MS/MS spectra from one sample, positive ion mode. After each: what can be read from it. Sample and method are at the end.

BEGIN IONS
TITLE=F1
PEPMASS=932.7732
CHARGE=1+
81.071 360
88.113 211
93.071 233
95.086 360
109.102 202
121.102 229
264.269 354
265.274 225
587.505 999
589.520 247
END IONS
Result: The ion is C60H102NO6+. Class: Glycerolipids. Confidence 0.99. It comes off at 16.1 min. Collision energy 25.
Peak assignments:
  81.071 = C6H9+
  93.071 = C7H9+
  95.086 = C7H11+
  109.102 = C8H13+
  121.102 = C9H13+
  587.505 = C38H67O4+

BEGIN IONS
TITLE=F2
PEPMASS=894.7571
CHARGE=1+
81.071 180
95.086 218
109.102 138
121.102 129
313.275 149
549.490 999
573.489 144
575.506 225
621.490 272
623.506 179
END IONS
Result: triacylglycerol; TG 54:7; C57H96O6; [M+NH4]+. It comes off at 16.1 min. Collision energy 25.
Peak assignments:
  81.071 = C6H9+
  95.086 = C7H11+
  109.102 = C8H13+
  121.102 = C9H13+
  549.490 = C35H65O4+
  575.506 = C37H67O4+
  621.490 = C41H65O4+
  623.506 = C41H67O4+

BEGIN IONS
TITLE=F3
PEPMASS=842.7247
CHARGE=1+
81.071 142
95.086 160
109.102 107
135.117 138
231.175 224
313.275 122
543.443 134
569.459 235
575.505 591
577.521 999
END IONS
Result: triacylglycerol; TG 50:5; C53H92O6; [M+NH4]+. It comes off at 16.2 min. Collision energy 25.
Peak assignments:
  81.071 = C6H9+
  95.086 = C7H11+
  109.102 = C8H13+
  135.117 = C10H15+
  313.275 = C19H37O3+
  543.443 = C35H59O4+
  569.459 = C37H61O4+

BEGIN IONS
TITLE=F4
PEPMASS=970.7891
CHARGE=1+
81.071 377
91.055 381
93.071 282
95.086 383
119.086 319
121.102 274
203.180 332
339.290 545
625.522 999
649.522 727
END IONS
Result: Lipid: TG 60:11 (C63H100O6, [M+NH4]+). Sum composition; the individual chains are not resolved. It comes off at 16.2 min. Collision energy 25.
Peak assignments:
  81.071 = C6H9+
  91.055 = C7H7+
  93.071 = C7H9+
  95.086 = C7H11+
  119.086 = C9H11+
  121.102 = C9H13+
  203.180 = C15H23+
  625.522 = C41H69O4+
  649.522 = C43H69O4+

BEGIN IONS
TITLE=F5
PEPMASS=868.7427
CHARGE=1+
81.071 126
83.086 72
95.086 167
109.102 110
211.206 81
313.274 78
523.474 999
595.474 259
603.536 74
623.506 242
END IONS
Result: triacylglycerol; TG 52:6; C55H94O6; [M+NH4]+. Sum composition; the individual chains are not resolved. It comes off at 16.2 min. Collision energy 25.
Peak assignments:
  81.071 = C6H9+
  83.086 = C6H11+
  95.086 = C7H11+
  109.102 = C8H13+
  595.474 = C39H63O4+
  623.506 = C41H67O4+

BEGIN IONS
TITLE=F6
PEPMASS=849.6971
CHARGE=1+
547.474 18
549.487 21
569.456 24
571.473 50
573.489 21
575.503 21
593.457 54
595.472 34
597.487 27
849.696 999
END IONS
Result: Tentative composition C53H94NaO6+. It comes off at 16.2 min. Collision energy 25.
Peak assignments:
  547.474 = C33H64NaO4+
  569.456 = C35H62NaO4+
  571.473 = C35H64NaO4+
  573.489 = C35H66NaO4+
  593.457 = C37H62NaO4+
  595.472 = C37H64NaO4+
  849.696 = C53H94NaO6+ precursor

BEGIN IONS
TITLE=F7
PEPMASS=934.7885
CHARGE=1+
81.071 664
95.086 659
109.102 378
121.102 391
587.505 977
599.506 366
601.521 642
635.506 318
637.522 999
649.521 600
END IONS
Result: triacylglycerol; TG 57:8; C60H100O6; [M+NH4]+. It comes off at 16.2 min. Collision energy 25.
Peak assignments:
  81.071 = C6H9+
  95.086 = C7H11+
  109.102 = C8H13+
  121.102 = C9H13+
  599.506 = C39H67O4+
  601.521 = C39H69O4+
  635.506 = C42H67O4+
  637.522 = C42H69O4+

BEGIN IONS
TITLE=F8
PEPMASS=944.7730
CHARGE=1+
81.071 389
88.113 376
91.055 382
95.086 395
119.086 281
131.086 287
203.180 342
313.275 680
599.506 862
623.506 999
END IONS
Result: The ion is C61H102NO6+. Class: Glycerolipids. Confidence 0.99. It comes off at 16.2 min. Collision energy 25.
Peak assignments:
  81.071 = C6H9+
  91.055 = C7H7+
  95.086 = C7H11+
  119.086 = C9H11+
  131.086 = C10H11+
  203.180 = C15H23+
  313.275 = C19H37O3+
  599.506 = C39H67O4+
  623.506 = C41H67O4+

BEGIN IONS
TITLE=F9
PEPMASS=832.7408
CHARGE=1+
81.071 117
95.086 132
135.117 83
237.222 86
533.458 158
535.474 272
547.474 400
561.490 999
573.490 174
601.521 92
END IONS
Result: Level 3: TG 49:3 | C52H94O6 | [M+NH4]+. Sum composition; the individual chains are not resolved. It comes off at 16.2 min. Collision energy 25.
Peak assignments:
  81.071 = C6H9+
  95.086 = C7H11+
  135.117 = C10H15+
  237.222 = C16H29O+
  535.474 = C34H63O4+
  561.490 = C36H65O4+
  573.490 = C37H65O4+

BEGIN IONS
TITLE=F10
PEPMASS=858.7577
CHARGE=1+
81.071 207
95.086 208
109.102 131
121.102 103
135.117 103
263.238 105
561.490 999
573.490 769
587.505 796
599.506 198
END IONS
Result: triacylglycerol; TG 51:4; C54H96O6; [M+NH4]+. It comes off at 16.2 min. Collision energy 25.
Peak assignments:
  81.071 = C6H9+
  95.086 = C7H11+
  109.102 = C8H13+
  121.102 = C9H13+
  135.117 = C10H15+
  599.506 = C39H67O4+

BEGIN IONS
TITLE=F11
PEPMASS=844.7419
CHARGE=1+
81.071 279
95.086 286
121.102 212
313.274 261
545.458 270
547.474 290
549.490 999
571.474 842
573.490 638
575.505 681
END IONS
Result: Level 3: TG 50:4 | C53H94O6 | [M+NH4]+. It comes off at 16.3 min. Collision energy 25.
Peak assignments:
  81.071 = C6H9+
  95.086 = C7H11+
  121.102 = C9H13+

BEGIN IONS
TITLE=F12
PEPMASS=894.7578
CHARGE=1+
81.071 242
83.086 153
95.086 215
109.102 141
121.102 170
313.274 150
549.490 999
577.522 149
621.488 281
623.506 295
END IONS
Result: Ion C57H100NO6+, likely [M+NH4]+ of C57H96O6; structure open. Confidence 0.98. It comes off at 16.3 min. Collision energy 25.
Peak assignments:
  81.071 = C6H9+
  83.086 = C6H11+
  95.086 = C7H11+
  109.102 = C8H13+
  121.102 = C9H13+
  549.490 = C35H65O4+
  577.522 = C37H69O4+
  623.506 = C41H67O4+

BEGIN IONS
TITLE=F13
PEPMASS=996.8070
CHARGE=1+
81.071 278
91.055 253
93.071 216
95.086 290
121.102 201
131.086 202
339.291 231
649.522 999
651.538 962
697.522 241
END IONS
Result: Tentative composition C65H106NO6+. It comes off at 16.3 min. Collision energy 25.
Peak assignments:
  81.071 = C6H9+
  91.055 = C7H7+
  93.071 = C7H9+
  95.086 = C7H11+
  121.102 = C9H13+
  131.086 = C10H11+
  339.291 = C21H39O3+
  649.522 = C43H69O4+
  651.538 = C43H71O4+
  697.522 = C47H69O4+

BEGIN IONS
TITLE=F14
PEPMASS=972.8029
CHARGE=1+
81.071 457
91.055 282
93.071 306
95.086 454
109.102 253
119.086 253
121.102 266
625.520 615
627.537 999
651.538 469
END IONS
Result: Lipid: TG 60:10 (C63H102O6, [M+NH4]+). Sum composition; the individual chains are not resolved. It comes off at 16.3 min. Collision energy 25.
Peak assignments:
  81.071 = C6H9+
  91.055 = C7H7+
  93.071 = C7H9+
  95.086 = C7H11+
  109.102 = C8H13+
  119.086 = C9H11+
  121.102 = C9H13+
  627.537 = C41H71O4+
  651.538 = C43H71O4+

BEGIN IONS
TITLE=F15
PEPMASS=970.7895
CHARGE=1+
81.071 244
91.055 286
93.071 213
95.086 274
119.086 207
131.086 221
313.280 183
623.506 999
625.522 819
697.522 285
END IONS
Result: Level 3: TG 60:11 | C63H100O6 | [M+NH4]+. It comes off at 16.3 min. Collision energy 25.
Peak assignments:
  81.071 = C6H9+
  91.055 = C7H7+
  93.071 = C7H9+
  95.086 = C7H11+
  119.086 = C9H11+
  131.086 = C10H11+
  313.280 = C22H35N+•
  623.506 = C41H67O4+
  625.522 = C41H69O4+
  697.522 = C47H69O4+

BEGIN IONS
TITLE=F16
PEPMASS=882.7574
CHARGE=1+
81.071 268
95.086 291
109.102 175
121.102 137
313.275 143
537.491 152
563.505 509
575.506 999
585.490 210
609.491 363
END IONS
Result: triacylglycerol; TG 53:6; C56H96O6; [M+NH4]+. Sum composition; the individual chains are not resolved. It comes off at 16.3 min. Collision energy 25.
Peak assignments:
  81.071 = C6H9+
  95.086 = C7H11+
  109.102 = C8H13+
  121.102 = C9H13+
  313.275 = C19H37O3+
  537.491 = C34H65O4+
  575.506 = C37H67O4+
  585.490 = C38H65O4+
  609.491 = C40H65O4+

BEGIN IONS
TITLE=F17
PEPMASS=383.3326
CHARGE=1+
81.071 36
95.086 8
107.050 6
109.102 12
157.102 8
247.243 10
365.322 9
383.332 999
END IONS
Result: The ion is C27H43O+. Class: Steroids and steroid derivatives. Confidence 1.00. It comes off at 16.3 min. Collision energy 25.
Peak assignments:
  81.071 = C6H9+
  95.086 = C7H11+
  107.050 = C7H7O+
  109.102 = C8H13+
  157.102 = C12H13+
  365.322 = C27H41+ (H2O lost)
  383.332 = C27H43O+ precursor

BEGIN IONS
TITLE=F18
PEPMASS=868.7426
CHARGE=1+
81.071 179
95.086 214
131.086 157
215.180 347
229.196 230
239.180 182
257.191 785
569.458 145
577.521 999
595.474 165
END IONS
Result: triacylglycerol; TG 52:6; C55H94O6; [M+NH4]+. Only the total of carbons and double bonds is known. It comes off at 16.3 min. Collision energy 25.
Peak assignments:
  81.071 = C6H9+
  95.086 = C7H11+
  131.086 = C10H11+
  215.180 = C16H23+
  229.196 = C17H25+
  239.180 = C18H23+
  577.521 = C37H69O4+
  595.474 = C39H63O4+

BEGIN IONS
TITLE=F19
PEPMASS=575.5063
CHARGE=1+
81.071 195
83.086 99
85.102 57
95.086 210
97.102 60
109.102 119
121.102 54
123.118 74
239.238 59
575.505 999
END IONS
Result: Level 4: C37H67O4+. Co-elutes with F16, which gives this ion as a fragment: possibly formed in the source. It comes off at 16.3 min. Collision energy 25.
Peak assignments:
  81.071 = C6H9+
  83.086 = C6H11+
  85.102 = C6H13+
  95.086 = C7H11+
  97.102 = C7H13+
  109.102 = C8H13+
  121.102 = C9H13+
  123.118 = C9H15+
  239.238 = C16H31O+
  575.505 = C37H67O4+ precursor

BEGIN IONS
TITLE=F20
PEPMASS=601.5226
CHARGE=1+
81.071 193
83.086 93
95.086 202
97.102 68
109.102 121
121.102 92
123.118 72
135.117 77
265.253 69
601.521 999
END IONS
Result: Ion C39H69O4+, likely [M+H-H2O]+ of C39H70O5; structure open. Class: Glycerolipids. Confidence 0.95. It comes off at 16.3 min. Collision energy 25.
Peak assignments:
  81.071 = C6H9+
  83.086 = C6H11+
  95.086 = C7H11+
  97.102 = C7H13+
  109.102 = C8H13+
  121.102 = C9H13+
  123.118 = C9H15+
  135.117 = C10H15+
  601.521 = C39H69O4+ precursor

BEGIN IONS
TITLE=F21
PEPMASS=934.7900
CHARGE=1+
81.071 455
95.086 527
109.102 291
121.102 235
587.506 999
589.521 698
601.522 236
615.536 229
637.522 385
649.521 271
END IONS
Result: triacylglycerol; TG 57:8; C60H100O6; [M+NH4]+. Only the total of carbons and double bonds is known. It comes off at 16.3 min. Collision energy 25.
Peak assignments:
  81.071 = C6H9+
  95.086 = C7H11+
  109.102 = C8H13+
  121.102 = C9H13+
  587.506 = C38H67O4+
  589.521 = C38H69O4+
  601.522 = C39H69O4+
  637.522 = C42H69O4+

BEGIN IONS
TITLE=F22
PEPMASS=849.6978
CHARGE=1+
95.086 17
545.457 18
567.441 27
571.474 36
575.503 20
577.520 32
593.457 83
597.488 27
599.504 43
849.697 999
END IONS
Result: Ion C53H94NaO6+, likely [M+Na]+ of C53H94O6; structure open. Class: Glycerolipids. Confidence 0.93. It comes off at 16.3 min. Collision energy 25.
Peak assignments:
  95.086 = C7H11+
  545.457 = C33H62NaO4+
  567.441 = C35H60NaO4+
  571.474 = C35H64NaO4+
  577.520 = C35H70NaO4+
  593.457 = C37H62NaO4+
  597.488 = C37H66NaO4+
  599.504 = C37H68NaO4+
  849.697 = C53H94NaO6+ precursor

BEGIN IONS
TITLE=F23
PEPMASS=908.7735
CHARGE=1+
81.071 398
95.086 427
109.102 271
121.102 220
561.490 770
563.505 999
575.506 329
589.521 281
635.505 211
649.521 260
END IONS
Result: Level 3: TG 55:7 | C58H98O6 | [M+NH4]+. It comes off at 16.3 min. Collision energy 25.
Peak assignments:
  81.071 = C6H9+
  95.086 = C7H11+
  109.102 = C8H13+
  121.102 = C9H13+
  561.490 = C36H65O4+
  575.506 = C37H67O4+
  649.521 = C43H69O4+

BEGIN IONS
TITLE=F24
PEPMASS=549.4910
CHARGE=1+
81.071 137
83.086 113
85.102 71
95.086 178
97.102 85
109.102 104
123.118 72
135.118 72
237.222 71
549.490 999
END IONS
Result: Ion C35H65O4+, likely [M+H-H2O]+ of C35H66O5; structure open. Confidence 0.92. It comes off at 16.3 min. Collision energy 25.
Peak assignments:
  81.071 = C6H9+
  83.086 = C6H11+
  85.102 = C6H13+
  95.086 = C7H11+
  97.102 = C7H13+
  109.102 = C8H13+
  123.118 = C9H15+
  135.118 = C10H15+
  237.222 = C16H29O+
  549.490 = C35H65O4+ precursor

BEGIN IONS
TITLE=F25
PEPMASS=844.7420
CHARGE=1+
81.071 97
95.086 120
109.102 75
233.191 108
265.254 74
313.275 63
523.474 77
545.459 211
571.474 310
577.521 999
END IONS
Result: triacylglycerol; TG 50:4; C53H94O6; [M+NH4]+. It comes off at 16.4 min. Collision energy 25.
Peak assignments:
  81.071 = C6H9+
  95.086 = C7H11+
  109.102 = C8H13+
  233.191 = C16H25O+
  265.254 = C18H33O+
  313.275 = C19H37O3+
  545.459 = C35H61O4+
  571.474 = C37H63O4+

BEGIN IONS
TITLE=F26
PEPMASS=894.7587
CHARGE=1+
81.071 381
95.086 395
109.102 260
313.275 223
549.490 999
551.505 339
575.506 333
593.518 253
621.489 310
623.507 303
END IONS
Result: triacylglycerol; TG 54:7; C57H96O6; [M+NH4]+. Sum composition; the individual chains are not resolved. It comes off at 16.4 min. Collision energy 25.
Peak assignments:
  81.071 = C6H9+
  95.086 = C7H11+
  109.102 = C8H13+
  549.490 = C35H65O4+
  551.505 = C35H67O4+
  575.506 = C37H67O4+
  593.518 = C37H69O5+
  623.507 = C41H67O4+

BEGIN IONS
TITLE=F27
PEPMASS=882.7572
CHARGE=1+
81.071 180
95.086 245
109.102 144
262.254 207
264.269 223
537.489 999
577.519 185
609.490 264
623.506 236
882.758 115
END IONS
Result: Level 3: TG 53:6 | C56H96O6 | [M+NH4]+. It comes off at 16.4 min. Collision energy 25.
Peak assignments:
  81.071 = C6H9+
  95.086 = C7H11+
  109.102 = C8H13+
  623.506 = C41H67O4+
  882.758 = C56H100NO6+ precursor

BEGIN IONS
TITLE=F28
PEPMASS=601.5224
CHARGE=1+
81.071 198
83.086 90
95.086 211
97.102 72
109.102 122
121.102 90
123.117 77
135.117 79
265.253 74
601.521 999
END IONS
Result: Ion C39H69O4+, likely [M+H-H2O]+ of C39H70O5; structure open. Class: Glycerolipids. Confidence 0.95. It comes off at 16.4 min. Collision energy 25.
Peak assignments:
  81.071 = C6H9+
  83.086 = C6H11+
  95.086 = C7H11+
  97.102 = C7H13+
  109.102 = C8H13+
  121.102 = C9H13+
  123.117 = C9H15+
  135.117 = C10H15+
  601.521 = C39H69O4+ precursor

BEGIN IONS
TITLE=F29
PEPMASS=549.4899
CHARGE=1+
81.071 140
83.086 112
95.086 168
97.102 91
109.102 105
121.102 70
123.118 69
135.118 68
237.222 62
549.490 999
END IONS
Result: The ion is C35H65O4+. Class: Glycerolipids. Confidence 1.00. It comes off at 16.4 min. Collision energy 25.
Peak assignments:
  81.071 = C6H9+
  83.086 = C6H11+
  95.086 = C7H11+
  97.102 = C7H13+
  109.102 = C8H13+
  121.102 = C9H13+
  123.118 = C9H15+
  135.118 = C10H15+
  237.222 = C16H29O+
  549.490 = C35H65O4+ precursor

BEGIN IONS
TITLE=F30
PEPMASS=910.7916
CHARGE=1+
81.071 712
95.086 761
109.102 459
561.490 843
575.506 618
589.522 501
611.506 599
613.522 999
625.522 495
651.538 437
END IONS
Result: [M+NH4]+ of TG 55:6, C58H100O6 (rule-based lipid annotation). Sum composition; the individual chains are not resolved. It comes off at 16.5 min. Collision energy 25.
Peak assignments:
  81.071 = C6H9+
  95.086 = C7H11+
  109.102 = C8H13+
  561.490 = C36H65O4+
  575.506 = C37H67O4+
  589.522 = C38H69O4+
  611.506 = C40H67O4+
  613.522 = C40H69O4+
  625.522 = C41H69O4+
  651.538 = C43H71O4+

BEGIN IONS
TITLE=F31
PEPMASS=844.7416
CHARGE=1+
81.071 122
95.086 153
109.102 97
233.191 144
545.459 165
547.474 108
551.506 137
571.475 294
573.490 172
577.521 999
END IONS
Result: triacylglycerol; TG 50:4; C53H94O6; [M+NH4]+. It comes off at 16.5 min. Collision energy 25.
Peak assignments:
  81.071 = C6H9+
  95.086 = C7H11+
  109.102 = C8H13+
  233.191 = C16H25O+
  545.459 = C35H61O4+
  551.506 = C35H67O4+
  571.475 = C37H63O4+
  573.490 = C37H65O4+
  577.521 = C37H69O4+

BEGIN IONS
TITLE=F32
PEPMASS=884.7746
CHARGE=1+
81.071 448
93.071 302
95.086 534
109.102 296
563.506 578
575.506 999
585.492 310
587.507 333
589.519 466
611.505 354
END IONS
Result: triacylglycerol; TG 53:5; C56H98O6; [M+NH4]+. It comes off at 16.5 min. Collision energy 25.
Peak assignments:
  81.071 = C6H9+
  93.071 = C7H9+
  95.086 = C7H11+
  109.102 = C8H13+
  563.506 = C36H67O4+
  575.506 = C37H67O4+
  585.492 = C38H65O4+
  587.507 = C38H67O4+

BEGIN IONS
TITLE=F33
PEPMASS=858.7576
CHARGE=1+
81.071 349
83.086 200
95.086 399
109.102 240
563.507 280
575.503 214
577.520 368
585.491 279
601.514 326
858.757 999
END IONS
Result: [M+NH4]+ of TG 51:4, C54H96O6 (rule-based lipid annotation). Only the total of carbons and double bonds is known. It comes off at 16.5 min. Collision energy 25.
Peak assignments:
  81.071 = C6H9+
  83.086 = C6H11+
  95.086 = C7H11+
  109.102 = C8H13+
  563.507 = C36H67O4+
  585.491 = C38H65O4+
  858.757 = C54H100NO6+ precursor

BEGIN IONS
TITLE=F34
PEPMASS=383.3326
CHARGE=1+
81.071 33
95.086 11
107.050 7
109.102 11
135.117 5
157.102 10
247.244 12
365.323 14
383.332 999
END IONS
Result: The ion is C27H43O+. Class: Steroids and steroid derivatives. Confidence 1.00. It comes off at 16.5 min. Collision energy 25.
Peak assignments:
  81.071 = C6H9+
  95.086 = C7H11+
  107.050 = C7H7O+
  109.102 = C8H13+
  135.117 = C10H15+
  157.102 = C12H13+
  247.244 = C18H31+ (C9H12O lost)
  365.323 = C27H41+ (H2O lost)
  383.332 = C27H43O+ precursor

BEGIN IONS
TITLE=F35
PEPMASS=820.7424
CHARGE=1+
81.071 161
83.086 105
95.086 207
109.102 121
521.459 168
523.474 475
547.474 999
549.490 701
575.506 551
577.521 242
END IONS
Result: Level 3: TG 48:2 | C51H94O6 | [M+NH4]+. It comes off at 16.5 min. Collision energy 25.
Peak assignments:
  81.071 = C6H9+
  83.086 = C6H11+
  95.086 = C7H11+
  109.102 = C8H13+
  521.459 = C33H61O4+
  523.474 = C33H63O4+
  549.490 = C35H65O4+
  575.506 = C37H67O4+

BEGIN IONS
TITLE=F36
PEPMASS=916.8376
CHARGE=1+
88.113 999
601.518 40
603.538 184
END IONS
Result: The ion is C58H110NO6+. Class: Glycerolipids. Confidence 0.99. It comes off at 16.5 min. Collision energy 25.
Peak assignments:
  603.538 = C39H71O4+

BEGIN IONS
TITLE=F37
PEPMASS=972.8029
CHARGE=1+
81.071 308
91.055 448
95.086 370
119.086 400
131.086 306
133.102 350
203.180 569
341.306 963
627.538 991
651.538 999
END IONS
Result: Ion C63H106NO6+, likely [M+NH4]+ of C63H102O6; structure open. Class: Glycerolipids. Confidence 0.99. It comes off at 16.5 min. Collision energy 25.
Peak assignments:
  81.071 = C6H9+
  91.055 = C7H7+
  95.086 = C7H11+
  119.086 = C9H11+
  131.086 = C10H11+
  133.102 = C10H13+
  203.180 = C15H23+
  627.538 = C41H71O4+
  651.538 = C43H71O4+

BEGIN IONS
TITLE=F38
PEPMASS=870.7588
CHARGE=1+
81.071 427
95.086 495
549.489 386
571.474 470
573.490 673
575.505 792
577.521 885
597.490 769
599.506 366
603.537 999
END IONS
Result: [M+NH4]+ of TG 52:5, C55H96O6 (rule-based lipid annotation). It comes off at 16.5 min. Collision energy 25.
Peak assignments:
  81.071 = C6H9+
  95.086 = C7H11+
  573.490 = C37H65O4+
  577.521 = C37H69O4+
  597.490 = C39H65O4+
  599.506 = C39H67O4+
  603.537 = C39H71O4+

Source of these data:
Mass spectrometer: Thermo Q Exactive Plus Orbitrap
Study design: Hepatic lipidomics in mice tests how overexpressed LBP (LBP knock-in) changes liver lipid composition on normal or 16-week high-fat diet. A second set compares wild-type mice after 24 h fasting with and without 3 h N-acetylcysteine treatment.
Method: positive mode, reversed phase C18
Run type: pooled QC
This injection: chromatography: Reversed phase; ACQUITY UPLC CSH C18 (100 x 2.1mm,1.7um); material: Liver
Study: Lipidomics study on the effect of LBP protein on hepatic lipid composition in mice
